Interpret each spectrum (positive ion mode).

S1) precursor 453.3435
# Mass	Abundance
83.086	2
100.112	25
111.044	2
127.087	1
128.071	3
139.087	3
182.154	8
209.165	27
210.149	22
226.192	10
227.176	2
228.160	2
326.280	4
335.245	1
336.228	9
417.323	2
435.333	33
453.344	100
Composition C24H45N4O4+; not identified further. Likely class: Lactams. Estimated probability 1.00. Elutes at 4.9 min.
Peak assignments: m/z 83.086 C6H11+ | m/z 100.112 C6H14N+ | m/z 111.044 C6H7O2+ | m/z 127.087 C6H11N2O+ | m/z 128.071 C6H10NO2+ | m/z 139.087 C7H11N2O+ | m/z 182.154 C11H20NO+ | m/z 209.165 C12H21N2O+ | m/z 210.149 C12H20NO2+ | m/z 226.192 C12H24N3O+ | m/z 227.176 C12H23N2O2+ | m/z 228.160 C12H22NO3+ | m/z 326.280 C18H36N3O2+ | m/z 336.228 C18H30N3O3+ | m/z 417.323 C24H41N4O2+ | m/z 435.333 C24H43N4O3+ | m/z 453.344 C24H45N4O4+ (precursor)

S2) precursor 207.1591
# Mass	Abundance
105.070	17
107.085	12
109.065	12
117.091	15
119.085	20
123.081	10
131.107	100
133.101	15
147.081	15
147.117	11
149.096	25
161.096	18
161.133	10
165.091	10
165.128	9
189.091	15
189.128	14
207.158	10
Ion C10H23O4+, likely [M+H]+ of C10H22O4; structure open. Likely class: Organooxygen compounds. Estimated probability 0.98. Elutes at 4.9 min.
Peak assignments: m/z 105.070 C8H9+ | m/z 107.085 C8H11+ | m/z 109.065 C7H9O+ | m/z 117.091 C6H13O2+ | m/z 119.085 C9H11+ | m/z 123.081 C8H11O+ | m/z 131.107 C7H15O2+ | m/z 207.158 C10H23O4+ (precursor)

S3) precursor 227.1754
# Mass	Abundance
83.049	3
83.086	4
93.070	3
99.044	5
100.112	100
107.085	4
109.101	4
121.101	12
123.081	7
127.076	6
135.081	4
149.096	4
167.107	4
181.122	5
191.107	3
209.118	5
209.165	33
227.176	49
Composition C12H23N2O2+; not identified further. Estimated probability 1.00. Elutes at 4.9 min.
Peak assignments: m/z 83.086 C6H11+ | m/z 99.044 C5H7O2+ | m/z 100.112 C6H14N+ | m/z 109.101 C8H13+ | m/z 121.101 C9H13+ | m/z 123.081 C8H11O+ | m/z 127.076 C7H11O2+ | m/z 181.122 C11H17O2+ | m/z 209.165 C12H21N2O+ | m/z 227.176 C12H23N2O2+ (precursor)

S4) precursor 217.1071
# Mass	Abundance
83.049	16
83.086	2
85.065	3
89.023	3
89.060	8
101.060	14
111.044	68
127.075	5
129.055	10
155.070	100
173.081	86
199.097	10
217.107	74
Composition C10H17O5+; not identified further. May be an in-source fragment. Estimated probability 0.99. Elutes at 4.9 min.
Peak assignments: m/z 83.049 C5H7O+ | m/z 89.060 C4H9O2+ | m/z 101.060 C5H9O2+ | m/z 111.044 C6H7O2+ | m/z 127.075 C7H11O2+ | m/z 129.055 C6H9O3+ | m/z 155.070 C8H11O3+ | m/z 173.081 C8H13O4+ | m/z 199.097 C10H15O4+ | m/z 217.107 C10H17O5+ (precursor)

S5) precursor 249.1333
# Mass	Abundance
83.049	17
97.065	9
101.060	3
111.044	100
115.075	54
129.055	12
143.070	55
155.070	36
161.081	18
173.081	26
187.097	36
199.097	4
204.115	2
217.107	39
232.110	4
Composition C11H21O6+; not identified further. Estimated probability 1.00. Elutes at 4.9 min.
Peak assignments: m/z 83.049 C5H7O+ | m/z 97.065 C6H9O+ | m/z 111.044 C6H7O2+ | m/z 115.075 C6H11O2+ | m/z 129.055 C6H9O3+ | m/z 143.070 C7H11O3+ | m/z 155.070 C8H11O3+ | m/z 161.081 C7H13O4+ | m/z 173.081 C8H13O4+ | m/z 187.097 C9H15O4+ | m/z 217.107 C10H17O5+

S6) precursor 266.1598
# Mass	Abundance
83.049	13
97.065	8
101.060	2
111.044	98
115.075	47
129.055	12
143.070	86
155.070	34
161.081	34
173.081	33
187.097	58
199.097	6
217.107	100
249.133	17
Ion C11H24NO6+, likely [M+NH4]+ of C11H20O6; structure open. Estimated probability 1.00. Elutes at 4.9 min.
Peak assignments: m/z 83.049 C5H7O+ | m/z 97.065 C6H9O+ | m/z 111.044 C6H7O2+ | m/z 115.075 C6H11O2+ | m/z 129.055 C6H9O3+ | m/z 143.070 C7H11O3+ | m/z 155.070 C8H11O3+ | m/z 161.081 C7H13O4+ | m/z 173.081 C8H13O4+ | m/z 187.097 C9H15O4+ | m/z 199.097 C10H15O4+ | m/z 217.107 C10H17O5+ | m/z 249.133 C11H21O6+
Ranked candidates for C11H20O6 [M+NH4]+: 0.15 6-O-[2-(2-hydroxyethoxy)ethyl] 1-O-methyl hexanedioate, COC(=O)CCCCC(=O)OCCOCCO (in silico) | 0.03 O=C(O)CCCCCC(=O)OCCOCCO (in silico) | 0.82 none of these

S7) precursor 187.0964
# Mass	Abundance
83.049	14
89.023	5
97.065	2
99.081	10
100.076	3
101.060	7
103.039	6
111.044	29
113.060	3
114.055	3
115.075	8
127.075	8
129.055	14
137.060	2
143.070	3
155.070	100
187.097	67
Composition C9H15O4+; not identified further. Estimated probability 0.99. Elutes at 4.9 min.
Peak assignments: m/z 83.049 C5H7O+ | m/z 89.023 C3H5O3+ | m/z 99.081 C6H11O+ | m/z 101.060 C5H9O2+ | m/z 103.039 C4H7O3+ | m/z 111.044 C6H7O2+ | m/z 115.075 C6H11O2+ | m/z 127.075 C7H11O2+ | m/z 129.055 C6H9O3+ | m/z 155.070 C8H11O3+ | m/z 187.097 C9H15O4+ (precursor)

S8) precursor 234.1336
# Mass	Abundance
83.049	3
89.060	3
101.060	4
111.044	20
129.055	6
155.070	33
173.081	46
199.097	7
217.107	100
Composition C10H20NO5+; not identified further. Estimated probability 1.00. Elutes at 4.9 min.
Peak assignments: m/z 111.044 C6H7O2+ | m/z 129.055 C6H9O3+ | m/z 155.070 C8H11O3+ | m/z 173.081 C8H13O4+ | m/z 199.097 C10H15O4+ | m/z 217.107 C10H17O5+

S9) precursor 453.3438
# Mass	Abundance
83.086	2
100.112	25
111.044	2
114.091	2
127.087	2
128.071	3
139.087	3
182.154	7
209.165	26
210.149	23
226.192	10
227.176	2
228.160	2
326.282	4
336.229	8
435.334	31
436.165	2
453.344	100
Composition C24H45N4O4+; not identified further. Likely class: Lactams. Estimated probability 1.00. Elutes at 5.0 min.
Peak assignments: m/z 83.086 C6H11+ | m/z 100.112 C6H14N+ | m/z 111.044 C6H7O2+ | m/z 114.091 C6H12NO+ | m/z 127.087 C6H11N2O+ | m/z 128.071 C6H10NO2+ | m/z 139.087 C7H11N2O+ | m/z 182.154 C11H20NO+ | m/z 209.165 C12H21N2O+ | m/z 210.149 C12H20NO2+ | m/z 226.192 C12H24N3O+ | m/z 227.176 C12H23N2O2+ | m/z 228.160 C12H22NO3+ | m/z 336.229 C18H30N3O3+ | m/z 435.334 C24H43N4O3+ | m/z 453.344 C24H45N4O4+ (precursor)

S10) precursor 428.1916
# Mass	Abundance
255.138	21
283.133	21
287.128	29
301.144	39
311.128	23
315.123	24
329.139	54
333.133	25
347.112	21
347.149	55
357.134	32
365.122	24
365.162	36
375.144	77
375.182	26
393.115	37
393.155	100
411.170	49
Ion C20H30NO9+, likely [M+NH4]+ of C20H26O9; structure open. Estimated probability 0.98. Elutes at 5.0 min.
Peak assignments: m/z 255.138 C17H19O2+ | m/z 283.133 C18H19O3+ | m/z 287.128 C17H19O4+ | m/z 301.144 C18H21O4+ | m/z 311.128 C19H19O4+ | m/z 315.123 C18H19O5+ | m/z 329.139 C19H21O5+ | m/z 333.133 C18H21O6+ | m/z 347.112 C18H19O7+ | m/z 347.149 C19H23O6+ | m/z 357.134 C20H21O6+ | m/z 375.144 C20H23O7+ | m/z 393.155 C20H25O8+

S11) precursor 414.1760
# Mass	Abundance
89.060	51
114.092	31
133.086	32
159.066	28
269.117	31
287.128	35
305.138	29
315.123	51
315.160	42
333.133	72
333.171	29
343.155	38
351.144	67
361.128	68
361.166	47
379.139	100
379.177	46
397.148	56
Composition C19H28NO9+; not identified further. Estimated probability 0.99. Elutes at 5.0 min.
Peak assignments: m/z 89.060 C4H9O2+ | m/z 133.086 C6H13O3+ | m/z 159.066 C7H11O4+ | m/z 269.117 C17H17O3+ | m/z 287.128 C17H19O4+ | m/z 305.138 C17H21O5+ | m/z 315.123 C18H19O5+ | m/z 333.133 C18H21O6+ | m/z 351.144 C18H23O7+ | m/z 361.128 C19H21O7+ | m/z 379.139 C19H23O8+

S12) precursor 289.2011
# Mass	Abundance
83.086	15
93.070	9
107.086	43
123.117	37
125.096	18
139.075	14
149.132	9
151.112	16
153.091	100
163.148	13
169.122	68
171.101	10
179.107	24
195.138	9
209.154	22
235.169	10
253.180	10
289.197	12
Ion C15H29O5+, likely [M+H]+ of C15H28O5; structure open. Estimated probability 0.92. Elutes at 5.0 min.
Peak assignments: m/z 83.086 C6H11+ | m/z 93.070 C7H9+ | m/z 107.086 C8H11+ | m/z 123.117 C9H15+ | m/z 125.096 C8H13O+ | m/z 139.075 C8H11O2+ | m/z 149.132 C11H17+ | m/z 151.112 C10H15O+ | m/z 153.091 C9H13O2+ | m/z 163.148 C12H19+ | m/z 169.122 C10H17O2+ | m/z 171.101 C9H15O3+ | m/z 195.138 C12H19O2+ | m/z 209.154 C13H21O2+ | m/z 235.169 C15H23O2+ | m/z 253.180 C15H25O3+

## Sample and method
Source given for the study: environmental samples
Mass spectrometer: Q Exactive
This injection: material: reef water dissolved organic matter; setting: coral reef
Data set: Moorea2021 Diel PearlJam Recharge
